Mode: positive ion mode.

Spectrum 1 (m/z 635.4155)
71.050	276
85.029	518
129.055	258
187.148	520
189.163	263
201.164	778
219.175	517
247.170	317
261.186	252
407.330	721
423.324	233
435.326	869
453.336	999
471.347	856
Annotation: Likely formula C36H58O9 ([M+H]+, ion C36H59O9+). Class: Prenol lipids. Estimated probability 0.97. Retention time: 363 s.
Annotated peaks: 71.050 = C4H7O+; 85.029 = C4H5O2+; 129.055 = C6H9O3+; 187.148 = C14H19+; 189.163 = C14H21+; 201.164 = C15H21+; 219.175 = C15H23O+; 247.170 = C16H23O2+; 261.186 = C17H25O2+; 407.330 = C29H43O+; 453.336 = C30H45O3+; 471.347 = C30H47O4+
Possible structures for C36H58O9 [M+H]+ (probability): CC1OC(OC2C(O)CC3(C)C(CCC4(C)C3CC=C3C5CC(C)(C)CCC5(C(=O)O)CCC34C)C2(C)CO)C(O)C(O)C1O (in silico): 0.11; something else: 0.89

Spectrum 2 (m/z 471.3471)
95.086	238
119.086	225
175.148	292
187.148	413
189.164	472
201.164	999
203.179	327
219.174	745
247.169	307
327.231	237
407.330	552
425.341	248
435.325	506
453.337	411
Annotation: Composition C30H47O4+; not identified further. Estimated probability 1.00. Retention time: 364 s.
Annotated peaks: 95.086 = C7H11+; 119.086 = C9H11+; 175.148 = C13H19+; 187.148 = C14H19+; 189.164 = C14H21+; 201.164 = C15H21+; 203.179 = C15H23+; 219.174 = C15H23O+; 247.169 = C16H23O2+; 425.341 = C29H45O2+ (CH2O2 lost); 435.325 = C30H43O2+ (2 H2O lost); 453.337 = C30H45O3+ (H2O lost)

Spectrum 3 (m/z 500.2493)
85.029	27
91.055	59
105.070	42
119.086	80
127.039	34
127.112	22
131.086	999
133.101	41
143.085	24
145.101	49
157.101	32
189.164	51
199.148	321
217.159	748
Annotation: Likely formula C24H34O10 ([M+NH4]+, ion C24H38NO10+). Estimated probability 0.98. Retention time: 364 s.
Annotated peaks: 91.055 = C7H7+; 105.070 = C8H9+; 119.086 = C9H11+; 131.086 = C10H11+; 133.101 = C10H13+; 145.101 = C11H13+; 189.164 = C14H21+; 199.148 = C15H19+; 217.159 = C15H21O+

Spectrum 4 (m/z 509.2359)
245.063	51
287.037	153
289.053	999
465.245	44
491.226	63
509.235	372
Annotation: Likely formula C24H38O10 ([M+Na]+, ion C24H38NaO10+). Estimated probability 0.99. Retention time: 364 s.
Annotated peaks: 245.063 = C8H14NaO7+; 289.053 = C9H14NaO9+; 491.226 = C24H36NaO9+ (H2O lost); 509.235 = C24H38NaO10+ (precursor)

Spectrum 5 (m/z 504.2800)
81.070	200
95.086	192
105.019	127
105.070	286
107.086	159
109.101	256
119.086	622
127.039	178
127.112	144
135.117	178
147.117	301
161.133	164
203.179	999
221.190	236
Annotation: Likely formula C24H38O10 ([M+NH4]+, ion C24H42NO10+). Estimated probability 0.98. Retention time: 361 s.
Annotated peaks: 81.070 = C6H9+; 95.086 = C7H11+; 105.019 = C3H5O4+; 105.070 = C8H9+; 107.086 = C8H11+; 109.101 = C8H13+; 119.086 = C9H11+; 127.039 = C6H7O3+; 127.112 = C8H15O+; 135.117 = C10H15+; 147.117 = C11H15+; 161.133 = C12H17+; 203.179 = C15H23+; 221.190 = C15H25O+

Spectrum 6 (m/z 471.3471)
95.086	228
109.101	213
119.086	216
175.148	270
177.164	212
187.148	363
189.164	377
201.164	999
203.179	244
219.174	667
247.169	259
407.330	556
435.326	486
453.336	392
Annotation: Composition C30H47O4+; not identified further. Estimated probability 1.00. Retention time: 363 s.
Annotated peaks: 95.086 = C7H11+; 109.101 = C8H13+; 119.086 = C9H11+; 175.148 = C13H19+; 177.164 = C13H21+; 187.148 = C14H19+; 189.164 = C14H21+; 201.164 = C15H21+; 203.179 = C15H23+; 219.174 = C15H23O+; 247.169 = C16H23O2+; 407.330 = C29H43O+ (CH2O2 + H2O lost); 435.326 = C30H43O2+ (2 H2O lost); 453.336 = C30H45O3+ (H2O lost)

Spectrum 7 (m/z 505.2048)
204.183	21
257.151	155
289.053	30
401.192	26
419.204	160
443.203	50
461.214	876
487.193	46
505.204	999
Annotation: Likely formula C24H34O10 ([M+Na]+, ion C24H34NaO10+). Estimated probability 0.97. Retention time: 363 s.
Annotated peaks: 257.151 = C15H22NaO2+; 419.204 = C21H32NaO7+ (C3H2O3 lost); 461.214 = C23H34NaO8+ (CO2 lost); 487.193 = C24H32NaO9+ (H2O lost); 505.204 = C24H34NaO10+ (precursor)

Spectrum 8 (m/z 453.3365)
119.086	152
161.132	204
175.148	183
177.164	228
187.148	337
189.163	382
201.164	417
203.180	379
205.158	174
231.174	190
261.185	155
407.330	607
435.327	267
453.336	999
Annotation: Composition C30H45O3+; not identified further. Class: Prenol lipids. Estimated probability 1.00. Retention time: 363 s.
Annotated peaks: 119.086 = C9H11+; 161.132 = C12H17+; 175.148 = C13H19+; 177.164 = C13H21+; 187.148 = C14H19+; 189.163 = C14H21+; 201.164 = C15H21+; 203.180 = C15H23+; 205.158 = C14H21O+; 231.174 = C16H23O+; 261.185 = C17H25O2+; 407.330 = C29H43O+ (CH2O2 lost); 435.327 = C30H43O2+ (H2O lost); 453.336 = C30H45O3+ (precursor)

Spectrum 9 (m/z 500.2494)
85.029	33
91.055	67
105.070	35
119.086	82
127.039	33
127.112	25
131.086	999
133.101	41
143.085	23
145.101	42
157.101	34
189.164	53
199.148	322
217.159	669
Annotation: Likely formula C24H34O10 ([M+NH4]+, ion C24H38NO10+). Estimated probability 0.98. Retention time: 363 s.
Annotated peaks: 91.055 = C7H7+; 119.086 = C9H11+; 131.086 = C10H11+; 133.101 = C10H13+; 145.101 = C11H13+; 189.164 = C14H21+; 199.148 = C15H19+; 217.159 = C15H21O+

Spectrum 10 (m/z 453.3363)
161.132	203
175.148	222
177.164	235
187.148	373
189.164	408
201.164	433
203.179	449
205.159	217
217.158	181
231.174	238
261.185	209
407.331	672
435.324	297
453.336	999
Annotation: Composition C30H45O3+; not identified further. Class: Prenol lipids. Estimated probability 1.00. Retention time: 362 s.
Annotated peaks: 161.132 = C12H17+; 175.148 = C13H19+; 177.164 = C13H21+; 187.148 = C14H19+; 189.164 = C14H21+; 201.164 = C15H21+; 203.179 = C15H23+; 205.159 = C14H21O+; 217.158 = C15H21O+; 231.174 = C16H23O+; 261.185 = C17H25O2+; 407.331 = C29H43O+ (CH2O2 lost); 453.336 = C30H45O3+ (precursor)

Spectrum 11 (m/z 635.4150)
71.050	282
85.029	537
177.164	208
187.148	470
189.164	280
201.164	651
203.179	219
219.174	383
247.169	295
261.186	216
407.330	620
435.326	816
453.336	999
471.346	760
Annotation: Likely formula C36H58O9 ([M+H]+, ion C36H59O9+). Class: Prenol lipids. Estimated probability 0.97. Retention time: 361 s.
Annotated peaks: 71.050 = C4H7O+; 85.029 = C4H5O2+; 177.164 = C13H21+; 187.148 = C14H19+; 189.164 = C14H21+; 201.164 = C15H21+; 203.179 = C15H23+; 219.174 = C15H23O+; 247.169 = C16H23O2+; 261.186 = C17H25O2+; 407.330 = C29H43O+; 453.336 = C30H45O3+; 471.346 = C30H47O4+
Possible structures for C36H58O9 [M+H]+ (probability): CC1OC(OC2C(O)CC3(C)C(CCC4(C)C3CC=C3C5CC(C)(C)CCC5(C(=O)O)CCC34C)C2(C)CO)C(O)C(O)C1O (in silico): 0.11; something else: 0.89

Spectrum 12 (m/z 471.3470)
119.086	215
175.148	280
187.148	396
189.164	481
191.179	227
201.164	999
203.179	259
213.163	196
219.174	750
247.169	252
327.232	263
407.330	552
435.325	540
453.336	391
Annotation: Composition C30H47O4+; not identified further. Class: Prenol lipids. Estimated probability 1.00. Retention time: 362 s.
Annotated peaks: 119.086 = C9H11+; 175.148 = C13H19+; 187.148 = C14H19+; 189.164 = C14H21+; 191.179 = C14H23+; 201.164 = C15H21+; 203.179 = C15H23+; 213.163 = C16H21+; 219.174 = C15H23O+; 247.169 = C16H23O2+; 327.232 = C22H31O2+; 407.330 = C29H43O+ (CH2O2 + H2O lost); 435.325 = C30H43O2+ (2 H2O lost); 453.336 = C30H45O3+ (H2O lost)

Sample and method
Sample origin: Paeonia
Acquired on: Orbitrap Fusion
Setting: botanical garden, adult live plants
Material: leaf
Project: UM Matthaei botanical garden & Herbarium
Tags: Plant peptides
Repository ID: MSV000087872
